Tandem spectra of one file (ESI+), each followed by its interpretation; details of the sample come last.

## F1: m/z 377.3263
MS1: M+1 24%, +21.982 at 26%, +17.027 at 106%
377.3263	100	C21H45O5+ (precursor)
195.1228	34	C8H19O5+
89.0595	27
71.0855	24	C5H11+
133.0860	20
57.0700	19	C4H9+
85.1013	18	C6H13+
177.1123	6
255.0329	5
139.0234	5
178.8638	5
58.0661	5
Call: Ion formula C21H45O5+; adduct and structure open. Class: Organooxygen compounds. It comes off at 268 s. CE 21.

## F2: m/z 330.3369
330.3367	100	C20H44NO2+ (precursor)
312.3264	16	C20H42NO+ (H2O lost)
74.0696	4
56.0420	4
Call: Ion formula C20H44NO2+; adduct and structure open. It comes off at 261 s. CE 21.

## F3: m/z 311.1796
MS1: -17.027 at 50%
105.0698	100	C8H9+
311.1802	79	C24H23+ (precursor)
91.0543	31	C7H7+
233.1325	31	C18H17+ (C6H6 lost)
193.1014	16	C15H13+
205.1016	15	C16H13+
247.7955	9
219.1174	8	C17H15+ (C7H8 lost)
143.8482	8
164.8774	8
295.3623	8
292.0077	8
220.8642	7
Call: Formula only (level 4): ion C24H23+; adduct uncertain. It comes off at 259 s. CE 21.

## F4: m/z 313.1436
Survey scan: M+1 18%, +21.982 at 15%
203.0852	100	C16H11+
299.0627	40
91.0542	38	C7H7+
132.9219	16
107.9678	16
Call: Ion formula C19H21O4+; adduct and structure open. It comes off at 204 s. CE 21.

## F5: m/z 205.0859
149.0234	100	C8H5O3+ (C4H8 lost)
57.0700	27	C4H9+
202.0897	22
84.9597	20
205.0873	14	C12H13O3+ (precursor)
108.9735	13
85.9205	12
46.9338	12
192.0253	11
85.9248	11
84.0440	11
Call: Ion formula C12H13O3+; adduct and structure open. It comes off at 217 s. CE 21.
Possible structures for C12H14O4 [M+H-H2O]+ (probability): Diethyl phthalate, CCOC(=O)c1ccccc1C(=O)OCC (30%); Monobutyl phthalate, CCCCOC(=O)c1ccccc1C(=O)O (10%); none of these (60%)

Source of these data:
Organism: Homo sapiens; human cytomegalovirus
MS platform: Thermo Orbitrap Exploris 240
Sample: method: positive mode, reversed phase C18; time: 72 hours post infection; material: cultured primary fibroblast cells; treatment: HCMV infection with vehicle (water); strain: primary human foreskin fibroblasts (HFF); sample source: Primary human fibroblast cells (HFF)
Dataset: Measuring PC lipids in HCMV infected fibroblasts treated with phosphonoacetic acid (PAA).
